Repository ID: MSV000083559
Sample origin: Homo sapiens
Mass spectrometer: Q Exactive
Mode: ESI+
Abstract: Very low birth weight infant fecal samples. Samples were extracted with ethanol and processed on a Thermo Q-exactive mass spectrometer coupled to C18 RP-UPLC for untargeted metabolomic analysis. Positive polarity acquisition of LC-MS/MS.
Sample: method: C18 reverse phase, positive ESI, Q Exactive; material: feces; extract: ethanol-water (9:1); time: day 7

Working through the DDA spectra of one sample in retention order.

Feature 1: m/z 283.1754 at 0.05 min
MAJOR, over 25%: 89.0599 [C4H9O2+ from *CCOCCO], 133.0862 [C6H13O3+ from *CCOCCOCCO], 239.1493 [C10H23O6+ loss of C2H4O]
MINOR, up to 25%: 57.0705, 73.0289, 87.0442 [C4H7O2+], 177.1126 [C8H17O4+ from *CCOCCOCCOCCO], 283.1750 [C12H27O7+ precursor]
Interpretation: Hexaethylene glycol, C12H26O7, [M+H]+, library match (level 2). SMILES OCCOCCOCCOCCOCCOCCO No standard was run, so an isomer is possible. Class: Organic oxygen compounds > Organooxygen compounds.

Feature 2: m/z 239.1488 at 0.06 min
MAJOR, over 25%: 89.0600 [C4H9O2+], 133.0862 [C6H13O3+], 195.1231 [C8H19O5+ loss of C2H4O]
MINOR, up to 25%: 59.0497 [C3H7O+], 73.0289 [C3H5O2+], 87.0442 [C4H7O2+], 90.0634, 105.0338 [C7H5O+], 151.0968 [C6H15O4+ loss of C4H8O2], 163.0757, 177.1125 [C8H17O4+ loss of C2H6O2], 239.1472 [C10H23O6+ precursor]
Interpretation: Composition C10H23O6+; not identified further. Likely class: Organooxygen compounds. May be an in-source fragment. Estimated probability 1.00.

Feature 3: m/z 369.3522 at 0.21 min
MAJOR, over 25%: 81.0699 [C6H9+], 95.0856 [C7H11+], 109.1014 [C8H13+], 135.1170 [C10H15+], 147.1170 [C11H15+], 161.1330 [C12H17+], 369.3516 [C27H45+ precursor]
MINOR, up to 25%: 83.0860 [C6H11+], 87.0443, 97.1013 [C7H13+], 123.1170 [C9H15+], 133.1014 [C10H13+], 149.1326 [C11H17+], 175.1484 [C13H19+]
Interpretation: Composition C27H45+; not identified further. Likely class: Steroids and steroid derivatives. Estimated probability 1.00.

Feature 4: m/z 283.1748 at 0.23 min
MAJOR, over 25%: 89.0599 [C4H9O2+], 133.0861 [C6H13O3+], 239.1491 [C10H23O6+ loss of C2H4O]
MINOR, up to 25%: 73.0288, 87.0442 [C4H7O2+], 177.1126 [C8H17O4+], 283.1745 [C12H27O7+ precursor]
Interpretation: Level 3: C12H26O7 | [M+H]+ | Hexaethylene glycol or isomer | OCCOCCOCCOCCOCCOCCO

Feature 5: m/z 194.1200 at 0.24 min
MAJOR, over 25%: 73.0288 [C3H5O2+], 85.0286 [C4H5O2+], 89.0599, 130.0170, 145.0162, 194.1177 [C11H16NO2+ precursor]
MINOR, up to 25%: 97.0286 [C5H5O2+ loss of C6H11N], 129.0203, 131.0189, 133.0860, 135.0442 [C8H7O2+ loss of C3H9N], 138.0665, 143.0190, 163.0269
Interpretation: Composition C11H16NO2+; not identified further. Estimated probability 0.91.

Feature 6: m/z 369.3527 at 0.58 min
MAJOR, over 25%: 81.0702 [C6H9+], 95.0859 [C7H11+], 109.1012 [C8H13+], 135.1173 [C10H15+], 140.0685, 147.1170 [C11H15+], 161.1325 [C12H17+], 175.1490 [C13H19+], 369.3524 [C27H45+ precursor]
MINOR, up to 25%: 69.0704 [C5H9+], 106.0652, 133.1018 [C10H13+], 149.1329 [C11H17+], 243.2114 [C18H27+]
Interpretation: Formula only (level 4): ion C27H45+; adduct uncertain.

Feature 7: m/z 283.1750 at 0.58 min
MAJOR, over 25%: 89.0599 [C4H9O2+], 133.0860 [C6H13O3+], 239.1492 [C10H23O6+ loss of C2H4O]
MINOR, up to 25%: 73.0287, 87.0442 [C4H7O2+], 90.0631, 116.0706, 138.0223, 151.0618, 177.1128 [C8H17O4+], 283.1758 [C12H27O7+ precursor]
Interpretation: C12H26O7, [M+H]+: Hexaethylene glycol or an isomer (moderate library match). OCCOCCOCCOCCOCCOCCO

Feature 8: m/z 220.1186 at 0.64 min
MAJOR, over 25%: 90.0551 [C3H8NO2+], 202.1075 [C9H16NO4+ loss of H2O], 220.1177 [C9H18NO5+ precursor]
MINOR, up to 25%: 56.9653, 60.0449, 86.0966 [C5H12N+], 87.0442, 95.0604, 116.0343 [C4H6NO3+], 132.1021, 133.0173, 176.1184, 184.0968 [C9H14NO3+ loss of 2 H2O], 191.0590
Interpretation: C9H17NO5, [M+H]+: pantothenic acid or an isomer (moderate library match). C(=O)(NCCC(=O)O)C(O)C(C)(C)CO

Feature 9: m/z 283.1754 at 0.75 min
MAJOR, over 25%: 89.0599 [C4H9O2+ from *CCOCCO], 133.0861 [C6H13O3+ from *CCOCCOCCO]
MINOR, up to 25%: 73.0290, 87.0443 [C4H7O2+], 177.1124 [C8H17O4+ from *CCOCCOCCOCCO], 239.1492 [C10H23O6+ loss of C2H4O], 283.1754 [C12H27O7+ precursor]
Interpretation: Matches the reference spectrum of Hexaethylene glycol. Formula C12H26O7, ion [M+H]+, structure OCCOCCOCCOCCOCCOCCO. Class: Organic oxygen compounds / Organooxygen compounds.

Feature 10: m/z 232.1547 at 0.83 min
MAJOR, over 25%: 85.0287 [C4H5O2+], 86.0967 [C5H12N+], 215.0895, 232.1546 [C11H22NO4+ precursor]
MINOR, up to 25%: 60.0813 [C3H10N+], 113.0598 [C6H9O2+], 173.0812 [C8H13O4+ loss of C3H9N]
Interpretation: Level 3: CAR 4:0 | C11H21NO4 | [M+H]+.

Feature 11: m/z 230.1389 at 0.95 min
MAJOR, over 25%: 72.0812 [C4H10N+], 86.0967 [C5H12N+], 116.0708 [C5H10NO2+], 167.0706 [C9H11O3+ loss of C2H9NO]
MINOR, up to 25%: 55.0548 [C4H7+], 70.0655 [C4H8N+], 85.0650 [C5H9O+], 97.0649 [C6H9O+], 123.0808 [C8H11O+], 132.1024 [C6H14NO2+ loss of C5H6O2], 167.1071 [C10H15O2+ loss of CH5NO2], 168.0738, 183.1019 [C10H15O3+ loss of CH5NO], 185.1653
Interpretation: Composition C11H20NO4+; not identified further. Estimated probability 1.00.
Structure candidates for C11H19NO4 [M+H]+, most likely first: 3-methyl-2-(5-oxohexanoylamino)butanoic acid, CC(=O)CCCC(=O)NC(C(=O)O)C(C)C, p=0.26; 4-methyl-2-(4-oxopentanoylamino)pentanoic acid, CC(=O)CCC(=O)NC(CC(C)C)C(=O)O, p=0.04; CCC(C)C(=O)C(=O)NC(C(=O)O)C(C)C (in silico), p=0.04; none of these, p=0.66

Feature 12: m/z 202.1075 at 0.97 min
MAJOR, over 25%: 125.0599 [C7H9O2+ loss of C2H7NO2], 139.0756 [C8H11O2+ loss of CH5NO2], 167.0705 [C9H11O3+ loss of H2O + NH3], 185.0812 [C9H13O4+ loss of NH3]
MINOR, up to 25%: 83.0494 [C5H7O+], 86.0602, 95.0855 [C7H11+], 97.0649 [C6H9O+], 99.0442 [C5H7O2+], 109.0650 [C7H9O+ loss of C2H7NO3], 111.0805 [C7H11O+ loss of C2H5NO3], 121.0649 [C8H9O+ loss of CH7NO3], 149.0599 [C9H9O2+ loss of 2 H2O + NH3], 202.1074 [C9H16NO4+ precursor]
Interpretation: Composition C9H16NO4+; not identified further. Estimated probability 1.00.

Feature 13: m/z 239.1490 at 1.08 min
MAJOR, over 25%: 89.0599 [C4H9O2+], 133.0861 [C6H13O3+]
MINOR, up to 25%: 59.0497 [C3H7O+], 90.0631, 105.0336 [C7H5O+], 163.0756, 177.1123 [C8H17O4+ loss of C2H6O2], 195.1229 [C8H19O5+ loss of C2H4O], 239.1489 [C10H23O6+ precursor]
Interpretation: Composition C10H23O6+; not identified further. Likely class: Organooxygen compounds. May be an in-source fragment. Estimated probability 1.00.

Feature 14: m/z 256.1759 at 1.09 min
MAJOR, over 25%: 89.0599 [C4H9O2+ from *CCOCCO], 133.0861 [C6H13O3+ from *CCOCCOCCO], 239.1491 [C10H23O6+ loss of NH3]
MINOR, up to 25%: 90.0631, 134.0893, 140.0683, 151.0967 [C6H15O4+ from *OCCOCCOCCO], 177.1124 [C8H17O4+ from *CCOCCOCCOCCO], 240.1527
Interpretation: pentaethylene glycol, OCCOCCOCCOCCOCCO; C10H22O6, [M+NH4]+. No standard was run. Estimated probability 0.90.
Structure candidates for C10H22O6 [M+NH4]+, most likely first: pentaethylene glycol, OCCOCCOCCOCCOCCO, p=0.90; none of these, p=0.10

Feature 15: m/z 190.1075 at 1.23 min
MAJOR, over 25%: 127.0755 [C7H11O2+ loss of CH5NO2], 137.0600 [C8H9O2+ loss of 2 H2O + NH3], 139.9822, 155.0708 [C8H11O3+ loss of H2O + NH3], 167.9772, 173.0811 [C8H13O4+ loss of NH3]
MINOR, up to 25%: 81.0701 [C6H9+], 97.1014 [C7H13+ loss of CH3NO4], 105.9632, 109.0651 [C7H9O+ loss of CH7NO3], 116.9664, 125.0959, 129.0548 [C6H9O3+ loss of C2H7NO], 174.0845
Interpretation: C8H16NO4+; most likely C8H12O4 as [M+NH4]+. No structure assigned. Estimated probability 0.97.

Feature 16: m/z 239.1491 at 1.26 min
MAJOR, over 25%: 89.0599 [C4H9O2+], 133.0862 [C6H13O3+]
MINOR, up to 25%: 59.0497 [C3H7O+], 90.0632, 105.0337 [C7H5O+], 163.0757, 177.1125 [C8H17O4+ loss of C2H6O2], 195.1232 [C8H19O5+ loss of C2H4O], 239.1489 [C10H23O6+ precursor]
Interpretation: Composition C10H23O6+; not identified further. Likely class: Organooxygen compounds. May be an in-source fragment. Estimated probability 1.00.

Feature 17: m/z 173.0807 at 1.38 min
MAJOR, over 25%: 81.0701 [C6H9+ loss of C2H4O4], 109.0649 [C7H9O+ loss of CH2O2 + H2O], 111.0442 [C6H7O2+ loss of C2H6O2], 127.0754 [C7H11O2+ loss of CH2O2], 137.0598 [C8H9O2+ loss of 2 H2O]
MINOR, up to 25%: 95.0493 [C6H7O+ loss of C2H6O3], 97.0649 [C6H9O+ loss of C2H4O3], 122.0192, 138.0632, 148.9772, 150.0143, 155.0704 [C8H11O3+ loss of H2O], 155.1065, 173.0804 [C8H13O4+ precursor]
Interpretation: Composition C8H13O4+; not identified further. Estimated probability 1.00.

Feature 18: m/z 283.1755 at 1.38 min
MAJOR, over 25%: 89.0598 [C4H9O2+ from *CCOCCO], 133.0860 [C6H13O3+ from *CCOCCOCCO]
MINOR, up to 25%: 73.0288, 87.0442 [C4H7O2+], 177.1126 [C8H17O4+ from *CCOCCOCCOCCO], 223.0942, 239.1490 [C10H23O6+ loss of C2H4O]
Interpretation: C12H26O7, seen as [M+H]+. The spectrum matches Hexaethylene glycol, OCCOCCOCCOCCOCCOCCO (MSI level 2). Isomers are not excluded. Class: Organic oxygen compounds > Organooxygen compounds.

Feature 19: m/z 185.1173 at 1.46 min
MAJOR, over 25%: 84.9599, 85.0650 [C5H9O+], 107.0857 [C8H11+ loss of C2H6O3], 109.0649 [C7H9O+ loss of C3H8O2], 121.1013 [C9H13+ loss of CH2O2 + H2O], 125.0962 [C8H13O+ loss of C2H4O2], 149.0964 [C10H13O+ loss of 2 H2O], 167.1069 [C10H15O2+ loss of H2O]
MINOR, up to 25%: 79.0545 [C6H7+], 81.0702 [C6H9+], 95.0857 [C7H11+ loss of C3H6O3], 97.1013 [C7H13+ loss of C3H4O3], 123.0806 [C8H11O+ loss of C2H6O2], 131.0857 [C10H11+ loss of 3 H2O]
Interpretation: Composition C10H17O3+; not identified further. Estimated probability 0.99.

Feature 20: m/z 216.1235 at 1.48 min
MAJOR, over 25%: 93.0700 [C7H9+], 99.0441 [C5H7O2+], 111.0805 [C7H11O+], 135.0804 [C9H11O+ loss of CH7NO3], 139.0756 [C8H11O2+ loss of C2H7NO2], 163.0757 [C10H11O2+ loss of 2 H2O + NH3], 181.0861 [C10H13O3+ loss of H2O + NH3], 199.0964 [C10H15O4+ loss of NH3]
MINOR, up to 25%: 95.0492 [C6H7O+], 101.0598 [C5H9O2+], 107.0857 [C8H11+], 109.0648 [C7H9O+], 153.0908 [C9H13O2+ loss of CH5NO2], 155.0708 [C8H11O3+ loss of C2H7NO]
Interpretation: Composition C10H18NO4+; not identified further. Estimated probability 1.00.

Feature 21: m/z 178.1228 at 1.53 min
MAJOR, over 25%: 119.0493 [C8H7O+ loss of C3H9N], 178.1228 [C11H16NO+ precursor]
MINOR, up to 25%: 58.0657 [C3H8N+], 73.0288, 73.0651 [C4H9O+], 89.0598, 91.0543 [C7H7+ loss of C4H9NO], 105.0335 [C7H5O+ loss of C4H11N], 117.0911, 120.0525, 128.9507, 149.0125
Interpretation: Composition C11H16NO+; not identified further. Estimated probability 1.00.
Structure candidates for C11H16NO [M]+, most likely first: (3-formylphenyl)methyl-trimethylazanium, C[N+](C)(C)Cc1cccc(C=O)c1, p=0.34; (2-formylphenyl)methyl-trimethylazanium, C[N+](C)(C)Cc1ccccc1C=O, p=0.27; trimethyl(phenacyl)azanium, C[N+](C)(C)CC(=O)c1ccccc1, p=0.16; (4-formylphenyl)methyl-trimethylazanium, C[N+](C)(C)Cc1ccc(C=O)cc1, p=0.04; none of these, p=0.19

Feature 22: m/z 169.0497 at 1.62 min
MAJOR, over 25%: 109.0285 [C6H5O2+ loss of C2H4O2], 141.0547 [C7H9O3+ loss of CO], 169.0497 [C8H9O4+ precursor]
MINOR, up to 25%: 81.0337 [C5H5O+ loss of C3H4O3], 109.0649, 111.0441 [C6H7O2+ loss of C2H2O2], 126.0312 [C6H6O3+•], 142.0581, 154.0262
Interpretation: Composition C8H9O4+; not identified further. Estimated probability 1.00.

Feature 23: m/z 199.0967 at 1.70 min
MAJOR, over 25%: 93.0701 [C7H9+], 95.0493 [C6H7O+], 99.0442 [C5H7O2+], 111.0806 [C7H11O+ loss of C3H4O3], 123.0805 [C8H11O+ loss of C2H4O3], 128.9508, 135.0805 [C9H11O+ loss of CH2O2 + H2O], 139.0755 [C8H11O2+ loss of C2H4O2], 152.0425, 153.0912 [C9H13O2+ loss of CH2O2], 163.0757 [C10H11O2+ loss of 2 H2O], 181.0864 [C10H13O3+ loss of H2O], 181.1223, 199.0969 [C10H15O4+ precursor]
Interpretation: Composition C10H15O4+; not identified further. Estimated probability 1.00.

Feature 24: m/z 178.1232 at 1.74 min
MAJOR, over 25%: 119.0493 [C8H7O+ loss of C3H9N], 178.1229 [C11H16NO+ precursor]
MINOR, up to 25%: 58.0657 [C3H8N+], 73.0288, 91.0543 [C7H7+ loss of C4H9NO], 119.0857 [C9H11+ loss of C2H5NO], 120.0525, 128.9508, 133.1013 [C10H13+ loss of CH3NO], 137.0962 [C9H13O+ loss of C2H3N], 145.0336, 149.0125, 149.0600, 151.0392
Interpretation: Composition C11H16NO+; not identified further. Estimated probability 1.00.
Structure candidates for C11H16NO [M]+, most likely first: (2-formylphenyl)methyl-trimethylazanium, C[N+](C)(C)Cc1ccccc1C=O, p=0.16; trimethyl(phenacyl)azanium, C[N+](C)(C)CC(=O)c1ccccc1, p=0.09; (3-formylphenyl)methyl-trimethylazanium, C[N+](C)(C)Cc1cccc(C=O)c1, p=0.06; none of these, p=0.69

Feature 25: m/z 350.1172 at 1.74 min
MAJOR, over 25%: 106.0653 [C7H8N+ from *C(N)c1ccccc1]
MINOR, up to 25%: 70.0655 [C4H8N+], 107.0686, 114.0010 [C4H4NOS+], 114.0373 [C5H8NS+], 118.0652 [C8H8N+], 160.0430 [C6H10NO2S+], 164.0530 [C9H10NS+], 174.0552 [C10H8NO2+], 192.0479 [C10H10NOS+]
Interpretation: [M+H]+, C16H19N3O4S, CC1(C)SC2C(NC(=O)C(N)c3ccccc3)C(=O)N2C1C(=O)O, Ampicillin [level 2]. (Lactams)

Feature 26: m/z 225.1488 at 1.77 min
MAJOR, over 25%: 85.0286 [C4H5O2+], 123.1170 [C9H15+], 207.1382 [C13H19O2+ loss of H2O]
MINOR, up to 25%: 81.0701 [C6H9+], 95.0493 [C6H7O+], 99.0443 [C5H7O2+], 109.1013 [C8H13+], 121.1013 [C9H13+], 123.0807 [C8H11O+], 124.1203, 147.1170 [C11H15+ loss of C2H6O3], 149.0964 [C10H13O+ loss of C3H8O2], 166.0861, 189.1277 [C13H17O+ loss of 2 H2O]
Interpretation: Composition C13H21O3+; not identified further. Estimated probability 1.00.

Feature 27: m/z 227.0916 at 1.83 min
MAJOR, over 25%: 73.0287 [C3H5O2+], 140.0469 [C7H8O3+•], 155.0704 [C8H11O3+ loss of C3H4O2], 181.0497 [C9H9O4+ loss of C2H6O], 209.0810 [C11H13O4+ loss of H2O], 227.0916 [C11H15O5+ precursor]
MINOR, up to 25%: 55.0184 [C3H3O+], 123.0442 [C7H7O2+], 123.0805 [C8H11O+], 156.0738, 167.0704 [C9H11O3+ loss of C2H4O2], 182.0530, 210.0844
Interpretation: C11H15O5+; most likely C11H14O5 as [M+H]+. No structure assigned. Likely class: Organooxygen compounds. Estimated probability 0.99.
Structure candidates for C11H14O5 [M+H]+, most likely first: COc1cc(C(=O)CCO)cc(OC)c1O, p=0.44; COc1cc(C(=O)CCO)cc(CO)c1O, p=0.03; none of these, p=0.53

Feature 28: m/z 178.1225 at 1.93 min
MAJOR, over 25%: 119.0493 [C8H7O+ loss of C3H9N], 178.1229 [C11H16NO+ precursor]
MINOR, up to 25%: 58.0657 [C3H8N+], 73.0288, 91.0544 [C7H7+ loss of C4H9NO], 105.0337 [C7H5O+ loss of C4H11N], 105.0699 [C8H9+ loss of C3H7NO], 117.0701 [C9H9+ loss of C2H7NO], 118.0732, 119.0857 [C9H11+ loss of C2H5NO], 120.0526, 121.1014 [C9H13+ loss of C2H3NO], 133.1013 [C10H13+ loss of CH3NO], 149.0125
Interpretation: Composition C11H16NO+; not identified further. Estimated probability 1.00.
Structure candidates for C11H16NO [M]+, most likely first: (2-formylphenyl)methyl-trimethylazanium, C[N+](C)(C)Cc1ccccc1C=O, p=0.16; trimethyl(phenacyl)azanium, C[N+](C)(C)CC(=O)c1ccccc1, p=0.09; (3-formylphenyl)methyl-trimethylazanium, C[N+](C)(C)Cc1cccc(C=O)c1, p=0.06; none of these, p=0.69

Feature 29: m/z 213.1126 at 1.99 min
MAJOR, over 25%: 83.0857 [C6H11+], 137.0963 [C9H13O+ loss of C2H4O3], 153.0912 [C9H13O2+ loss of C2H4O2], 167.0705 [C9H11O3+ loss of C2H6O], 213.1126 [C11H17O4+ precursor]
MINOR, up to 25%: 93.0700 [C7H9+], 95.0856 [C7H11+], 107.0857 [C8H11+], 111.0806 [C7H11O+], 135.1170 [C10H15+ loss of CH2O4], 155.1068 [C9H15O2+ loss of C2H2O2], 157.0863 [C8H13O3+ loss of C3H4O], 175.0967 [C8H15O4+ loss of C3H2], 195.1041
Interpretation: Composition C11H17O4+; not identified further. Estimated probability 1.00.

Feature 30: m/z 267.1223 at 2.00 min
MAJOR, over 25%: 249.1122 [C14H17O4+ loss of H2O]
MINOR, up to 25%: 129.0700 [C10H9+], 131.0856 [C10H11+], 159.0806 [C11H11O+], 161.0962 [C11H13O+], 187.0754 [C12H11O2+ loss of C2H8O3], 189.0911 [C12H13O2+ loss of C2H6O3], 204.0783, 219.1018 [C13H15O3+ loss of CH4O2], 231.1023 [C14H15O3+ loss of 2 H2O], 250.1155
Interpretation: C14H19O5+; most likely C14H18O5 as [M+H]+. No structure assigned. Estimated probability 0.94.
